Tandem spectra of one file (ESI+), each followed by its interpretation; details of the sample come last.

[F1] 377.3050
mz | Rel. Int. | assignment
55.055 | 277 | C4H7+
67.055 | 155 | C5H7+
69.071 | 136 | C5H9+
71.086 | 177 | C5H11+
81.071 | 178 | C6H9+
83.086 | 93 | C6H11+
91.055 | 93 | C7H7+
93.071 | 120 | C7H9+
95.086 | 181 | C7H11+
97.102 | 128 | C7H13+
105.071 | 174 | C8H9+
107.086 | 85 | C8H11+
109.066 | 147 | C7H9O+
109.102 | 98 | C8H13+
119.086 | 161 | C9H11+
131.086 | 90 | C10H11+
133.101 | 103 | C10H13+
147.117 | 94 | C11H15+
161.133 | 87 | C12H17+
261.222 | 113 | C18H29O+
359.295 | 755 | C24H39O2+
377.306 | 1000 | C24H41O3+ (precursor)
Best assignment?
The ion is C24H41O3+. Confidence 0.99. Collision energy 27.5.

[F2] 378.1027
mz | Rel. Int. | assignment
55.019 | 52 | C3H3O+
81.034 | 28 | 
85.029 | 37 | 
87.045 | 44 | C4H7O2+
97.029 | 32 | 
99.045 | 26 | 
109.029 | 94 | C6H5O2+
115.039 | 1000 | C5H7O3+
127.039 | 69 | C6H7O3+
What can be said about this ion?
Level 4: C14H20NO11+. Collision energy 27.5.

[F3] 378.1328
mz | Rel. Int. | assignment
161.060 | 19 | C10H9O2+
275.070 | 10 | 
292.096 | 25 | 
306.076 | 20 | C18H12NO4+
316.097 | 29 | C20H14NO3+
317.104 | 56 | C20H15NO3+•
318.112 | 22 | C20H16NO3+
320.092 | 201 | C19H14NO4+
321.099 | 28 | 
330.077 | 13 | 
332.092 | 25 | C20H14NO4+
334.071 | 9 | 
334.106 | 60 | C20H16NO4+
335.115 | 51 | C20H17NO4+•
344.091 | 21 | C21H14NO4+
345.100 | 28 | 
346.108 | 79 | C21H16NO4+
348.086 | 356 | C20H14NO5+
350.102 | 33 | C20H16NO5+
362.101 | 53 | C21H16NO5+
363.110 | 128 | C21H17NO5+•
378.133 | 1000 | C22H20NO5+ (precursor)
What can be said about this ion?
The ion is C22H20NO5+. Confidence 1.00. Collision energy 27.5.

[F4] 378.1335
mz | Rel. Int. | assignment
161.061 | 9 | 
292.097 | 13 | 
302.085 | 12 | 
306.077 | 14 | C18H12NO4+
316.097 | 27 | C20H14NO3+
317.105 | 70 | C20H15NO3+•
318.113 | 32 | C20H16NO3+
320.092 | 179 | C19H14NO4+
321.101 | 9 | 
330.076 | 11 | 
332.095 | 11 | 
334.107 | 49 | C20H16NO4+
335.116 | 35 | C20H17NO4+•
344.091 | 28 | C21H14NO4+
345.100 | 35 | C21H15NO4+•
346.108 | 92 | C21H16NO4+
348.087 | 328 | C20H14NO5+
350.104 | 9 | 
350.654 | 8 | 
362.101 | 55 | 
363.110 | 134 | C21H17NO5+•
378.133 | 1000 | C22H20NO5+ (precursor)
Which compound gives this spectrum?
The ion is C22H20NO5+. Confidence 1.00. Collision energy 27.5.

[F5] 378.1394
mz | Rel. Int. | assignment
57.034 | 30 | 
61.029 | 89 | C2H5O2+
69.034 | 124 | C4H5O+
81.034 | 89 | C5H5O+
85.029 | 873 | C4H5O2+
91.039 | 43 | C3H7O3+
97.029 | 232 | C5H5O2+
109.029 | 48 | C6H5O2+
111.044 | 34 | 
127.040 | 176 | C6H7O3+
135.044 | 212 | C8H7O2+
137.059 | 24 | 
139.039 | 207 | C7H7O3+
145.050 | 211 | C6H9O4+
153.055 | 1000 | C8H9O3+
163.040 | 29 | 
180.087 | 122 | C6H14NO5+
181.050 | 256 | C9H9O4+
199.060 | 511 | C9H11O5+
213.813 | 29 | 
216.087 | 115 | C9H14NO5+
378.139 | 212 | C15H24NO10+ (precursor)
Identity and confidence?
C15H24NO10+; most likely C15H20O10 as [M+NH4]+. No structure assigned. Confidence 0.99. Collision energy 27.5.

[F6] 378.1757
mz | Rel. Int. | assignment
72.082 | 331 | C4H10N+
81.034 | 85 | C5H5O+
84.081 | 148 | C5H10N+
85.029 | 79 | C4H5O2+
99.044 | 371 | C5H7O2+
120.045 | 227 | C7H6NO+
125.047 | 439 | C6H7NO2+•
130.086 | 94 | C6H12NO2+
138.055 | 76 | C7H8NO2+
164.107 | 94 | C10H14NO+
180.102 | 644 | C10H14NO2+
198.113 | 317 | C10H16NO3+
208.097 | 226 | 
216.123 | 398 | C10H18NO4+
226.107 | 205 | C11H16NO4+
244.117 | 166 | C11H18NO5+
262.128 | 134 | C11H20NO6+
314.159 | 94 | C15H24NO6+
332.170 | 156 | C15H26NO7+
342.155 | 1000 | C16H24NO7+
360.165 | 402 | C16H26NO8+
378.176 | 379 | C16H28NO9+ (precursor)
Identity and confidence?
The ion is C16H28NO9+. Confidence 0.99. Collision energy 27.5.

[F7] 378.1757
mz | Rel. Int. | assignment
72.082 | 331 | C4H10N+
81.034 | 85 | C5H5O+
84.081 | 148 | C5H10N+
85.029 | 79 | C4H5O2+
99.044 | 371 | C5H7O2+
120.045 | 227 | C7H6NO+
125.047 | 439 | C6H7NO2+•
130.086 | 94 | C6H12NO2+
138.055 | 76 | C7H8NO2+
164.107 | 94 | C10H14NO+
180.102 | 644 | C10H14NO2+
198.113 | 317 | C10H16NO3+
208.097 | 226 | 
216.123 | 398 | C10H18NO4+
226.107 | 205 | C11H16NO4+
244.117 | 166 | C11H18NO5+
262.128 | 134 | C11H20NO6+
314.159 | 94 | C15H24NO6+
332.170 | 156 | C15H26NO7+
342.155 | 1000 | C16H24NO7+
360.165 | 402 | C16H26NO8+
378.176 | 379 | C16H28NO9+ (precursor)
Best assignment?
The ion is C16H28NO9+. Confidence 0.99. Collision energy 27.5.

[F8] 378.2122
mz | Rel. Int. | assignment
95.086 | 59 | C7H11+
107.086 | 57 | C8H11+
111.044 | 470 | C6H7O2+
125.060 | 95 | C7H9O2+
135.081 | 44 | C9H11O+
135.117 | 133 | C10H15+
139.075 | 35 | 
145.101 | 95 | C11H13+
153.128 | 53 | C10H17O+
163.112 | 208 | C11H15O+
181.122 | 1000 | C11H17O2+
199.133 | 444 | C11H19O3+
307.102 | 20 | 
321.100 | 24 | 
329.115 | 40 | 
334.108 | 55 | 
348.086 | 46 | 
360.120 | 35 | 
362.103 | 23 | 
363.111 | 65 | 
Which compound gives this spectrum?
C17H32NO8+; most likely C17H28O8 as [M+NH4]+. No structure assigned. Confidence 0.97. Collision energy 27.5.

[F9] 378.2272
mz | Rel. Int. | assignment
120.081 | 39 | C8H10N+
147.104 | 41 | 
148.076 | 18 | 
190.086 | 19 | 
191.094 | 70 | C11H13NO2+•
194.081 | 33 | C10H12NO3+
204.102 | 180 | C12H14NO2+
206.081 | 71 | C11H12NO3+
218.117 | 78 | C13H16NO2+
228.139 | 52 | C15H18NO+
232.133 | 96 | C14H18NO2+
242.154 | 19 | 
246.148 | 71 | C15H20NO2+
260.165 | 62 | C16H22NO2+
298.216 | 63 | C20H28NO+
314.212 | 43 | C20H28NO2+
316.227 | 169 | C20H30NO2+
318.076 | 21 | 
319.085 | 33 | 
332.222 | 504 | C20H30NO3+
360.217 | 247 | C21H30NO4+
378.227 | 1000 | C21H32NO5+ (precursor)
Best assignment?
C21H32NO5+; most likely C21H31NO5 as [M+H]+. No structure assigned. Confidence 0.90. Collision energy 27.5.

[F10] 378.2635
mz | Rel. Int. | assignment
67.055 | 67 | C5H7+
70.066 | 116 | C4H8N+
79.055 | 61 | C6H7+
81.071 | 105 | C6H9+
86.061 | 170 | C4H8NO+
93.070 | 90 | C7H9+
95.086 | 102 | C7H11+
98.061 | 1000 | C5H8NO+
105.070 | 63 | C8H9+
109.102 | 69 | C8H13+
119.086 | 84 | C9H11+
121.102 | 79 | C9H13+
126.055 | 93 | C6H8NO2+
133.102 | 89 | C10H13+
145.101 | 72 | C11H13+
154.086 | 134 | C8H12NO2+
242.248 | 119 | C15H32NO+
257.189 | 74 | C18H25O+
275.200 | 162 | C18H27O2+
330.300 | 63 | 
360.253 | 677 | C22H34NO3+
378.262 | 125 | C22H36NO4+ (precursor)
Identity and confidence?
The ion is C22H36NO4+. Confidence 0.95. Collision energy 27.5.

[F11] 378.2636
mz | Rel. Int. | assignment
67.055 | 44 | C5H7+
69.071 | 38 | 
70.030 | 84 | C3H4NO+
81.071 | 66 | C6H9+
88.040 | 1000 | C3H6NO2+
90.056 | 40 | C3H8NO2+
93.070 | 34 | 
95.086 | 89 | C7H11+
109.102 | 26 | 
123.117 | 23 | 
189.007 | 25 | 
245.226 | 23 | 
263.237 | 40 | C18H31O+
332.258 | 33 | 
337.166 | 31 | 
337.204 | 34 | 
350.268 | 83 | C21H36NO3+
355.212 | 24 | 
378.263 | 140 | C22H36NO4+ (precursor)
Best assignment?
The ion is C22H36NO4+. Confidence 0.99. Collision energy 27.5.

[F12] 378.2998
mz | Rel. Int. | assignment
55.055 | 28 | 
57.071 | 30 | 
67.055 | 150 | C5H7+
69.071 | 27 | 
79.055 | 45 | C6H7+
81.071 | 162 | C6H9+
83.086 | 23 | 
87.045 | 126 | C4H7O2+
93.070 | 52 | C7H9+
95.086 | 171 | C7H11+
98.976 | 21 | 
107.086 | 52 | C8H11+
109.102 | 94 | C8H13+
116.071 | 1000 | C5H10NO2+
121.101 | 64 | C9H13+
123.117 | 24 | 
147.117 | 24 | 
263.237 | 29 | 
336.221 | 122 | 
378.297 | 281 | C23H40NO3+ (precursor)
Best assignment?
The ion is C23H40NO3+. Confidence 0.99. Collision energy 27.5.

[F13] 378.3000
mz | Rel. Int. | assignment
66.092 | 36 | 
70.066 | 40 | C4H8N+
71.086 | 58 | C5H11+
73.882 | 34 | 
81.071 | 56 | C6H9+
88.076 | 1000 | C4H10NO+
93.070 | 44 | C7H9+
109.065 | 34 | 
165.128 | 52 | C11H17O+
269.867 | 40 | 
291.233 | 143 | C19H31O2+
296.803 | 36 | 
378.300 | 673 | C23H40NO3+ (precursor)
Identity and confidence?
The ion is C23H40NO3+. Confidence 0.98. Collision energy 27.5.

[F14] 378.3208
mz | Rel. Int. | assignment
58.066 | 61 | C3H8N+
72.081 | 16 | 
118.086 | 38 | C5H12NO2+
132.102 | 280 | C6H14NO2+
148.097 | 25 | 
206.139 | 31 | C9H20NO4+
286.274 | 754 | C17H36NO2+
378.321 | 1000 | C20H44NO5+ (precursor)
Annotation?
The ion is C20H44NO5+. Confidence 0.97. Collision energy 27.5.

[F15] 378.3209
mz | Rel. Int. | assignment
57.071 | 15 | 
58.066 | 61 | C3H8N+
72.081 | 15 | 
86.061 | 16 | 
100.076 | 27 | C5H10NO+
118.087 | 45 | C5H12NO2+
130.086 | 17 | 
132.102 | 233 | C6H14NO2+
148.097 | 34 | C6H14NO3+
206.138 | 16 | 
286.274 | 651 | C17H36NO2+
360.311 | 28 | C20H42NO4+
378.321 | 1000 | C20H44NO5+ (precursor)
Which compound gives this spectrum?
The ion is C20H44NO5+. Confidence 0.97. Collision energy 27.5.

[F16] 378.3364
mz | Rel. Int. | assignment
57.071 | 29 | 
69.071 | 48 | C5H9+
70.066 | 130 | C4H8N+
81.071 | 32 | 
83.086 | 30 | 
86.061 | 187 | C4H8NO+
95.086 | 49 | C7H11+
97.065 | 153 | C6H9O+
98.061 | 1000 | C5H8NO+
107.086 | 29 | 
121.101 | 30 | 
122.084 | 43 | 
156.102 | 39 | 
168.102 | 58 | C9H14NO2+
275.274 | 32 | 
360.326 | 49 | C24H42NO+
378.337 | 696 | C24H44NO2+ (precursor)
What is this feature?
C24H44NO2+; most likely C24H43NO2 as [M+H]+. No structure assigned. Confidence 0.80. Collision energy 27.5.

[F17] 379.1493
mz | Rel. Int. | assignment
84.045 | 66 | C4H6NO+
88.040 | 61 | C3H6NO2+
97.029 | 27 | 
99.044 | 27 | 
127.039 | 28 | 
138.055 | 28 | 
144.081 | 1000 | C10H10N+
154.050 | 28 | 
156.065 | 37 | 
172.061 | 138 | C7H10NO4+
182.045 | 92 | C8H8NO4+
200.055 | 38 | 
218.066 | 199 | C8H12NO6+
229.097 | 26 | 
333.144 | 35 | 
361.139 | 358 | C18H21N2O6+
379.149 | 182 | C18H23N2O7+ (precursor)
Identity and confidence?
C18H23N2O7+; most likely C18H22N2O7 as [M+H]+. No structure assigned. Confidence 0.90. Collision energy 27.5.

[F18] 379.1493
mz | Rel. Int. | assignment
84.045 | 66 | C4H6NO+
88.040 | 61 | C3H6NO2+
97.029 | 27 | 
99.044 | 27 | 
127.039 | 28 | 
138.055 | 28 | 
144.081 | 1000 | C10H10N+
154.050 | 28 | 
156.065 | 37 | 
172.061 | 138 | C7H10NO4+
182.045 | 92 | C8H8NO4+
200.055 | 38 | 
218.066 | 199 | C8H12NO6+
229.097 | 26 | 
333.144 | 35 | 
361.139 | 358 | C18H21N2O6+
379.149 | 182 | C18H23N2O7+ (precursor)
Best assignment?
C18H23N2O7+; most likely C18H22N2O7 as [M+H]+. No structure assigned. Confidence 0.90. Collision energy 27.5.

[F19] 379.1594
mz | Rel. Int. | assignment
53.040 | 37 | 
69.034 | 32 | 
81.034 | 85 | C5H5O+
85.029 | 40 | C4H5O2+
97.029 | 34 | 
99.045 | 1000 | C5H7O2+
101.060 | 98 | C5H9O2+
117.055 | 124 | C5H9O3+
119.071 | 32 | 
127.039 | 42 | C6H7O3+
145.050 | 29 | 
243.087 | 20 | 
261.098 | 54 | C11H17O7+
What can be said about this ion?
The ion is C16H27O10+. Likely class: Saccharolipids. Confidence 0.99. Collision energy 27.5.

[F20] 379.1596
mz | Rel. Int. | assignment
53.039 | 30 | 
55.055 | 33 | 
81.034 | 70 | C5H5O+
83.050 | 67 | C5H7O+
85.029 | 70 | C4H5O2+
97.029 | 32 | 
99.045 | 1000 | C5H7O2+
117.055 | 115 | C5H9O3+
119.070 | 30 | 
127.039 | 34 | 
261.097 | 42 | C11H17O7+
Annotation?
The ion is C16H27O10+. Likely class: Saccharolipids. Confidence 0.99. Collision energy 27.5.

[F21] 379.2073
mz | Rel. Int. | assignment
72.082 | 557 | C4H10N+
84.081 | 76 | C5H10N+
85.029 | 104 | C4H5O2+
97.029 | 63 | C5H5O2+
99.045 | 120 | C5H7O2+
114.092 | 60 | C6H12NO+
127.039 | 67 | C6H7O3+
150.091 | 810 | C9H12NO+
154.086 | 86 | C8H12NO2+
180.102 | 183 | C10H14NO2+
182.117 | 184 | C10H16NO2+
196.097 | 126 | C10H14NO3+
198.113 | 290 | C10H16NO3+
216.123 | 468 | C10H18NO4+
217.155 | 100 | C10H21N2O3+
249.160 | 117 | C14H21N2O2+
295.165 | 1000 | C15H23N2O4+
325.175 | 120 | C16H25N2O5+
343.186 | 567 | C16H27N2O6+
361.124 | 61 | 
361.198 | 328 | C16H29N2O7+
379.207 | 245 | C16H31N2O8+ (precursor)
What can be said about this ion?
C16H31N2O8+; most likely C16H30N2O8 as [M+H]+. No structure assigned. Likely class: Carboxylic acids and derivatives. Confidence 0.95. Collision energy 27.5.
Ranked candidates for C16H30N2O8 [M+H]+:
  CC(C)C(NC(=O)C(NCC(=O)C(O)C(O)C(O)CO)C(C)C)C(=O)O (in silico) (15%)
  CC(C)C(NC(=O)C(NCC1(O)OCC(O)C(O)C1O)C(C)C)C(=O)O (in silico) (4%)
  something else (81%)

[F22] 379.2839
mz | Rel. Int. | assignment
55.055 | 367 | C4H7+
67.055 | 253 | C5H7+
69.071 | 93 | C5H9+
79.055 | 117 | C6H7+
81.071 | 332 | C6H9+
83.050 | 1000 | C5H7O+
93.070 | 183 | C7H9+
95.086 | 301 | C7H11+
105.070 | 86 | C8H9+
107.086 | 130 | C8H11+
109.102 | 152 | C8H13+
121.101 | 134 | C9H13+
123.117 | 101 | C9H15+
131.086 | 96 | C10H11+
133.101 | 78 | C10H13+
135.117 | 104 | C10H15+
145.101 | 82 | C11H13+
159.117 | 79 | C12H15+
261.221 | 103 | C18H29O+
279.232 | 160 | C18H31O2+
343.263 | 76 | C23H35O2+
379.286 | 186 | C23H39O4+ (precursor)
Best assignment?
The ion is C23H39O4+. Likely class: Fatty Acyls. Confidence 1.00. Collision energy 27.5.

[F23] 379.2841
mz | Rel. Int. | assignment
55.055 | 148 | C4H7+
57.071 | 168 | C4H9+
67.055 | 196 | C5H7+
69.071 | 218 | C5H9+
81.070 | 288 | C6H9+
93.070 | 248 | C7H9+
95.086 | 225 | C7H11+
107.086 | 269 | C8H11+
109.065 | 85 | C7H9O+
111.044 | 217 | C6H7O2+
119.086 | 87 | C9H11+
121.101 | 199 | C9H13+
125.059 | 90 | C7H9O2+
135.081 | 76 | C9H11O+
135.117 | 231 | C10H15+
147.117 | 85 | C11H15+
305.248 | 447 | C20H33O2+
319.265 | 91 | C21H35O2+
337.223 | 291 | 
347.258 | 766 | C22H35O3+
351.289 | 151 | C22H39O3+
379.286 | 1000 | C23H39O4+ (precursor)
What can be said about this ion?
The ion is C23H39O4+. Confidence 0.99. Collision energy 27.5.

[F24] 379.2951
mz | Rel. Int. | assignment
58.066 | 68 | C3H8N+
67.055 | 132 | C5H7+
69.071 | 76 | C5H9+
79.055 | 64 | C6H7+
81.071 | 168 | C6H9+
83.061 | 154 | C4H7N2+
91.055 | 53 | C7H7+
93.070 | 115 | C7H9+
95.086 | 102 | C7H11+
105.071 | 56 | C8H9+
107.086 | 94 | C8H11+
109.102 | 91 | C8H13+
119.086 | 59 | C9H11+
121.101 | 71 | C9H13+
133.101 | 40 | C10H13+
326.248 | 58 | C22H32NO+
343.276 | 40 | C22H35N2O+
344.257 | 96 | 
352.286 | 50 | C21H38NO3+
361.285 | 212 | C22H37N2O2+
362.270 | 66 | C22H36NO3+
379.297 | 1000 | C22H39N2O3+ (precursor)
What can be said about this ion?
The ion is C22H39N2O3+. Confidence 0.95. Collision energy 27.5.

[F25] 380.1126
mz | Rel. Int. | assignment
175.039 | 95 | C10H7O3+
190.050 | 12 | 
291.088 | 13 | 
301.073 | 13 | 
304.060 | 68 | C18H10NO4+
308.093 | 17 | C18H14NO4+
318.077 | 54 | C19H12NO4+
319.084 | 121 | C19H13NO4+•
320.092 | 9 | 
321.064 | 16 | 
322.071 | 138 | C18H12NO5+
332.053 | 12 | 
336.086 | 382 | C19H14NO5+
337.094 | 56 | C19H15NO5+•
347.078 | 58 | C20H13NO5+•
348.086 | 18 | C20H14NO5+
350.066 | 190 | C19H12NO6+
365.089 | 399 | C20H15NO6+•
380.113 | 1000 | C21H18NO6+ (precursor)
Identity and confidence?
C21H18NO6+; most likely C21H17NO6 as [M+H]+. No structure assigned. Confidence 0.71. Collision energy 27.5.

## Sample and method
Study organism: Coptis chinensis
MS platform: Q Exactive
Project: Reference metabolome of Coptis chinensis, several tissues, redundant spectra removed
